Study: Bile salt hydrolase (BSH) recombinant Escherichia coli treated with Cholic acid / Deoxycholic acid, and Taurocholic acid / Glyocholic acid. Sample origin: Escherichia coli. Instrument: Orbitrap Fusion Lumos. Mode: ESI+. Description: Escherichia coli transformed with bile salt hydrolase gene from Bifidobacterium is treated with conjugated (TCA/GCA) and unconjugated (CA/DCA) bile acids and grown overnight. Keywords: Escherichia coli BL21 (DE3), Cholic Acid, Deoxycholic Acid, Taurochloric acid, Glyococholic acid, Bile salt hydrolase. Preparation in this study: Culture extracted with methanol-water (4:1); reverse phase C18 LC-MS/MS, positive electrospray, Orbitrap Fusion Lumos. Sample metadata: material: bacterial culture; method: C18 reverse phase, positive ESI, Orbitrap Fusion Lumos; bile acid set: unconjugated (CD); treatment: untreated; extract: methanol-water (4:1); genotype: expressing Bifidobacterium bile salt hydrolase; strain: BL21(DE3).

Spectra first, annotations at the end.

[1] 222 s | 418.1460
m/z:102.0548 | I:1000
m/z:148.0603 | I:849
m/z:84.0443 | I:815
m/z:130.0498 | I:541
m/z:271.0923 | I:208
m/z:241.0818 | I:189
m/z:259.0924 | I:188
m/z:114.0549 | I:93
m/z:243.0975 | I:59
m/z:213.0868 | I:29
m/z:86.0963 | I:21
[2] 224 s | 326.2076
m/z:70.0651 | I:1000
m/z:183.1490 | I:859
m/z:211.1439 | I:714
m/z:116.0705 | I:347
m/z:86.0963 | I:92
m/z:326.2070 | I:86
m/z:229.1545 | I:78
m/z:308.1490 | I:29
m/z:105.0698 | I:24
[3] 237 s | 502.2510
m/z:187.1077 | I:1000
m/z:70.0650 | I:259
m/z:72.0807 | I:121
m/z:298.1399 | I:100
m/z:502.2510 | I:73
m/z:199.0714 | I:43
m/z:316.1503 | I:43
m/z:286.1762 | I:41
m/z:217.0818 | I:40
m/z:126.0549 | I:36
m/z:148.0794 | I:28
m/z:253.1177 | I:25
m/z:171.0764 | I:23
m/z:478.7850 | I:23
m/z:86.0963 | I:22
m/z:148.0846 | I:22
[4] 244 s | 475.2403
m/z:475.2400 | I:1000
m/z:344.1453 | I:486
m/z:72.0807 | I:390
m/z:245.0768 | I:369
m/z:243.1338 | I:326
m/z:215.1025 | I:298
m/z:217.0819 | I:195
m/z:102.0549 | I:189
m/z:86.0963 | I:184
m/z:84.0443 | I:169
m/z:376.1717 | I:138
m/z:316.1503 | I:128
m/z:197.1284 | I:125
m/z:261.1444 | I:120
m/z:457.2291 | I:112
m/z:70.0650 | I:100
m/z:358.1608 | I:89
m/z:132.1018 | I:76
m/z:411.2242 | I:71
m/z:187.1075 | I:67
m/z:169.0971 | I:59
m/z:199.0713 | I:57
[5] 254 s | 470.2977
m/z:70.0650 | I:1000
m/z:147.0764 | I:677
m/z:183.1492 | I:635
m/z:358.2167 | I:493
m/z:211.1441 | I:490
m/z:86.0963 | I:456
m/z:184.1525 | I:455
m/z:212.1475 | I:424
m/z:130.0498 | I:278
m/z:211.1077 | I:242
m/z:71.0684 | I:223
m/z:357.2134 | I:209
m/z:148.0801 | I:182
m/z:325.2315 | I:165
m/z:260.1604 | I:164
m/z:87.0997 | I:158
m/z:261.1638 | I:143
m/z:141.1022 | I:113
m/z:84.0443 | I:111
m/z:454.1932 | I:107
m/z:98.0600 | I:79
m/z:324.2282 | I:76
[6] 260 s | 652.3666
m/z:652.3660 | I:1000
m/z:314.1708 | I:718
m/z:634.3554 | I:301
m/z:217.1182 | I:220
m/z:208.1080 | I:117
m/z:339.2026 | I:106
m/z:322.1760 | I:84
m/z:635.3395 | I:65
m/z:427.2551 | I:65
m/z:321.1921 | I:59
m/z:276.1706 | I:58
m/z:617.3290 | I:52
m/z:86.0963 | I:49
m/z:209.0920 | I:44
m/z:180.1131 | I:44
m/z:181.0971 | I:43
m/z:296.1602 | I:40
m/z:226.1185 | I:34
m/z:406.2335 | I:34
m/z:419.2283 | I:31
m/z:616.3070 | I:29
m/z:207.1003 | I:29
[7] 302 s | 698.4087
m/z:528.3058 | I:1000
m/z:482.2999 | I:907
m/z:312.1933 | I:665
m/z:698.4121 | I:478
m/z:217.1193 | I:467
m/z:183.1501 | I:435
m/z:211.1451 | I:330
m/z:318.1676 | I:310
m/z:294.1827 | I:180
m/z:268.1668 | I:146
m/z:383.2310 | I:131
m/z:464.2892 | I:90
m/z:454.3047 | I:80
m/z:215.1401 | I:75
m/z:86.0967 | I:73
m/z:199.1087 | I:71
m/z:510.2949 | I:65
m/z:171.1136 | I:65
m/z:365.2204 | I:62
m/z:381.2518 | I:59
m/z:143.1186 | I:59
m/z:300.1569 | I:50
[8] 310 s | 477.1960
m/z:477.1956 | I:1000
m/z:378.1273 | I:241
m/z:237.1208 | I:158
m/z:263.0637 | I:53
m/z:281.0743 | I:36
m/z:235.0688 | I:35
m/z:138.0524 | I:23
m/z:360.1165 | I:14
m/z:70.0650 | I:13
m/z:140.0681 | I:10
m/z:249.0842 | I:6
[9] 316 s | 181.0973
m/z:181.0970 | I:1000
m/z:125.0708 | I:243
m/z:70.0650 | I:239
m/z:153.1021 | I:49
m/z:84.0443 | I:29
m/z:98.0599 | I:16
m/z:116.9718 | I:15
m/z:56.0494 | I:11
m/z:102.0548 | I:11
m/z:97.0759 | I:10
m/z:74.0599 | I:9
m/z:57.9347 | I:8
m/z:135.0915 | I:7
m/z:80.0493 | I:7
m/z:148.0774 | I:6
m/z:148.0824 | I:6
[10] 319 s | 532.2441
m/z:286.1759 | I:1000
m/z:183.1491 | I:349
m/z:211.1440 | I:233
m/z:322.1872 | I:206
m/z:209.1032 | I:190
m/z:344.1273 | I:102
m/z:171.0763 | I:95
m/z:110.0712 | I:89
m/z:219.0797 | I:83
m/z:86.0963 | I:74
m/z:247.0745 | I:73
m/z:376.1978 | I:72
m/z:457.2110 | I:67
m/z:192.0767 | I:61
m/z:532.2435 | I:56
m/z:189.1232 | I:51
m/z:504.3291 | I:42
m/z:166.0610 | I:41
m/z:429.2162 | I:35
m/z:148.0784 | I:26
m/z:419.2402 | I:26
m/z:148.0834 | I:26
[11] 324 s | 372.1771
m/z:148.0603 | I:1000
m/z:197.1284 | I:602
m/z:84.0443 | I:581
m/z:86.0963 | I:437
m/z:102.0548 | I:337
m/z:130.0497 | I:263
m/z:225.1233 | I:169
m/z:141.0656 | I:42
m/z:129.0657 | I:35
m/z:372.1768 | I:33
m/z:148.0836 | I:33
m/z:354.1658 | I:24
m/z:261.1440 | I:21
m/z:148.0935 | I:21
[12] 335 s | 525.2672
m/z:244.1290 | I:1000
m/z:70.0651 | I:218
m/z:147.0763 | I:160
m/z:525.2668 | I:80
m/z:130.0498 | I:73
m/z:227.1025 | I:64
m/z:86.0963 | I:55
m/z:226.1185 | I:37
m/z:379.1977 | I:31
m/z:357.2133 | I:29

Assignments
1 (418.1460): C16H24N3O10+; most likely C16H23N3O10 as [M+H]+. No structure assigned. (p = 0.80).
Assigned peaks: 271.0923: C11H15N2O6+ (loss of C5H9NO4); 259.0924: C10H15N2O6+ (loss of C6H9NO4); 243.0975: C10H15N2O5+ (loss of C6H9NO5); 241.0818: C10H13N2O5+ (loss of C6H11NO5); 130.0498: C5H8NO3+; 114.0549: C5H8NO2+; 102.0548: C4H8NO2+; 84.0443: C4H6NO+
2 (326.2076): Composition C16H28N3O4+; not identified further. Class: Carboxylic acids and derivatives. Possibly formed in the source.
Assigned peaks: 326.2070: C16H28N3O4+ precursor; 229.1545: C11H21N2O3+ (loss of C5H7NO); 211.1439: C11H19N2O2+ (loss of C5H9NO2); 183.1490: C10H19N2O+ (loss of C6H9NO3); 116.0705: C5H10NO2+; 86.0963: C5H12N+; 70.0651: C4H8N+
3 (502.2510): C21H36N5O9+; most likely C21H35N5O9 as [M+H]+. No structure assigned. Class: Polypeptides. (p = 0.97).
Assigned peaks: 502.2510: C21H36N5O9+ precursor; 316.1503: C13H22N3O6+ (loss of C8H14N2O3); 298.1399: C13H20N3O5+; 286.1762: C13H24N3O4+; 199.0714: C8H11N2O4+; 187.1077: C8H15N2O3+; 72.0807: C4H10N+; 70.0650: C4H8N+
4 (475.2403): C20H35N4O9+; most likely C20H34N4O9 as [M+H]+. No structure assigned. Class: Polypeptides. (p = 1.00).
Structure candidates for C20H34N4O9 [M+H]+, most likely first: 0.05 CC(C)CC(NC(=O)C(CCC(=O)O)NC(=O)C(CC(=O)O)NC(=O)C(N)C(C)C)C(=O)O (in silico); 0.05 CCC(C)C(NC(=O)C(CCC(=O)O)NC(=O)C(CC(=O)O)NC(=O)C(N)C(C)C)C(=O)O (in silico); 0.90 something else
Assigned peaks: 475.2400: C20H35N4O9+ precursor; 457.2291: C20H33N4O8+ (loss of H2O); 411.2242: C19H31N4O6+ (loss of CH2O2 + H2O); 376.1717: C15H26N3O8+ (loss of C5H9NO); 358.1608: C15H24N3O7+ (loss of C5H11NO2); 344.1453: C14H22N3O7+ (loss of C6H13NO2); 316.1503: C13H22N3O6+ (loss of C7H13NO3); 261.1444: C11H21N2O5+; 245.0768: C9H13N2O6+; 243.1338: C11H19N2O4+; 217.0819: C8H13N2O5+; 215.1025: C9H15N2O4+; 199.0713: C8H11N2O4+; 197.1284: C10H17N2O2+; 187.1075: C8H15N2O3+; 169.0971: C8H13N2O2+; 132.1018: C6H14NO2+; 102.0549: C4H8NO2+; 86.0963: C5H12N+; 84.0443: C4H6NO+; 72.0807: C4H10N+; 70.0650: C4H8N+
5 (470.2977): C22H40N5O6+; most likely C22H39N5O6 as [M+H]+. No structure assigned. Class: Polypeptides. (p = 0.98).
Assigned peaks: 357.2134: C16H29N4O5+ (loss of C6H11NO); 324.2282: C17H30N3O3+ (loss of C5H10N2O3); 260.1604: C11H22N3O4+; 211.1441: C11H19N2O2+; 211.1077: C10H15N2O3+; 183.1492: C10H19N2O+; 147.0764: C5H11N2O3+; 141.1022: C7H13N2O+; 130.0498: C5H8NO3+; 98.0600: C5H8NO+; 86.0963: C5H12N+; 84.0443: C4H6NO+; 70.0650: C4H8N+
6 (652.3666): C30H50N7O9+; most likely C30H49N7O9 as [M+H]+. No structure assigned. Class: Polypeptides.
Structure candidates for C30H49N7O9 [M+H]+, most likely first: 0.16 CC(C)CC(NC(=O)C1CCCN1C(=O)C(N)CCC(N)=O)C(=O)N1CCCC1C(=O)N1CCCC1C(=O)NC(C(=O)O)C(C)O (in silico); 0.84 something else
Assigned peaks: 652.3660: C30H50N7O9+ precursor; 635.3395: C30H47N6O9+ (loss of NH3); 634.3554: C30H48N7O8+ (loss of H2O); 617.3290: C30H45N6O8+ (loss of H2O + NH3); 427.2551: C20H35N4O6+; 406.2335: C21H32N3O5+; 339.2026: C16H27N4O4+; 322.1760: C16H24N3O4+; 321.1921: C16H25N4O3+; 314.1708: C14H24N3O5+; 296.1602: C14H22N3O4+; 276.1706: C15H22N3O2+; 226.1185: C10H16N3O3+; 217.1182: C9H17N2O4+; 209.0920: C10H13N2O3+; 208.1080: C10H14N3O2+; 181.0971: C9H13N2O2+; 180.1131: C9H14N3O+; 86.0963: C5H12N+
7 (698.4087): C32H56N7O10+; most likely C32H55N7O10 as [M+H]+. No structure assigned. Class: Polypeptides. (p = 0.97).
Assigned peaks: 698.4121: C32H56N7O10+ precursor; 528.3058: C29H42N3O6+ (loss of C3H14N4O4); 510.2949: C29H40N3O5+ (loss of C3H16N4O5); 318.1676: C14H20N7O2+; 312.1933: C16H22N7+; 300.1569: C14H18N7O+; 268.1668: C15H24O4+•; 217.1193: C10H13N6+; 171.1136: C8H15N2O2+; 143.1186: C7H15N2O+; 86.0967: C5H12N+
8 (477.1960): C20H30N4NaO8+; most likely C20H30N4O8 as [M+Na]+. No structure assigned. Class: Polypeptides.
Structure candidates for C20H30N4O8 [M+Na]+, most likely first: 0.21 CC(C)C(NC(=O)C1CCCN1C(=O)C(CCC(=O)O)NC(=O)C1CCC(=O)N1)C(=O)O (in silico); 0.79 something else
Assigned peaks: 477.1956: C20H30N4NaO8+ precursor; 378.1273: C15H21N3NaO7+ (loss of C5H9NO); 360.1165: C15H19N3NaO6+ (loss of C5H11NO2); 281.0743: C10H14N2NaO6+ (loss of C10H16N2O2); 263.0637: C10H12N2NaO5+; 237.1208: C10H18N2NaO3+; 235.0688: C9H12N2NaO4+; 140.0681: C5H11NNaO2+; 138.0524: C5H9NNaO2+; 70.0650: C4H8N+
9 (181.0973): Composition C9H13N2O2+; not identified further. (p = 0.99).
Assigned peaks: 181.0970: C9H13N2O2+ precursor; 153.1021: C8H13N2O+ (loss of CO); 125.0708: C6H9N2O+ (loss of C3H4O); 102.0548: C4H8NO2+ (loss of C5H5N); 98.0599: C5H8NO+ (loss of C4H5NO); 97.0759: C5H9N2+ (loss of C4H4O2); 84.0443: C4H6NO+ (loss of C5H7NO); 70.0650: C4H8N+ (loss of C5H5NO2); 56.0494: C3H6N+ (loss of C6H7NO2)
10 (532.2441): C22H38N5O8S+; most likely C22H37N5O8S as [M+H]+. No structure assigned. Class: Polypeptides. (p = 1.00).
Structure candidates for C22H37N5O8S [M+H]+, most likely first: 0.08 CCC(C)C(NC(=O)C1CCCN1C(=O)C(CCSC)NC(=O)C(N)CC(=O)O)C(=O)NCC(=O)O (in silico); 0.04 CSCCC(NC(=O)C(N)CC(=O)O)C(=O)N1CCCC1C(=O)NC(CC(C)C)C(=O)NCC(=O)O (in silico); 0.88 something else
Assigned peaks: 532.2435: C22H38N5O8S+ precursor; 457.2110: C20H33N4O6S+ (loss of C2H5NO2); 376.1978: C18H26N5O4+ (loss of C4H12O4S); 344.1273: C14H22N3O5S+ (loss of C8H16N2O3); 322.1872: C15H24N5O3+; 286.1759: C13H24N3O4+; 211.1440: C11H19N2O2+; 209.1032: C9H13N4O2+; 192.0767: C9H10N3O2+; 189.1232: C8H17N2O3+; 183.1491: C10H19N2O+; 171.0763: C7H11N2O3+; 166.0610: C7H8N3O2+; 110.0712: C5H8N3+; 86.0963: C5H12N+
11 (372.1771): C16H26N3O7+; most likely C16H25N3O7 as [M+H]+. No structure assigned. Class: Polypeptides. (p = 0.93).
Structure candidates, most likely first: 0.15 CC(C)CC(NC(=O)C1CCC(=O)N1)C(=O)NC(CCC(=O)O)C(=O)O as [M+H]+ (in silico); 0.10 Glu-Leu-Glu, CC(C)CC(NC(=O)C(N)CCC(=O)O)C(=O)NC(CCC(=O)O)C(=O)O as [M+H-H2O]+; 0.75 something else
Assigned peaks: 372.1768: C16H26N3O7+ precursor; 225.1233: C11H17N2O3+ (loss of C5H9NO4); 197.1284: C10H17N2O2+ (loss of C6H9NO5); 141.0656: C6H9N2O2+; 130.0497: C5H8NO3+; 102.0548: C4H8NO2+; 86.0963: C5H12N+; 84.0443: C4H6NO+
12 (525.2672): C23H37N6O8+; most likely C23H36N6O8 as [M+H]+. No structure assigned. Class: Polypeptides.
Structure candidates for C23H36N6O8 [M+H]+, most likely first: 0.09 CC(C)CC(NC(=O)CNC(=O)C1CCC(=O)N1)C(=O)N1CCCC1C(=O)NC(CCC(N)=O)C(=O)O (in silico); 0.04 CCC(C)C(NC(=O)CNC(=O)C1CCC(=O)N1)C(=O)N1CCCC1C(=O)NC(CCC(N)=O)C(=O)O (in silico); 0.87 something else
Assigned peaks: 525.2668: C23H37N6O8+ precursor; 244.1290: C10H18N3O4+; 227.1025: C10H15N2O4+; 147.0763: C5H11N2O3+; 130.0498: C5H8NO3+; 86.0963: C5H12N+; 70.0651: C4H8N+
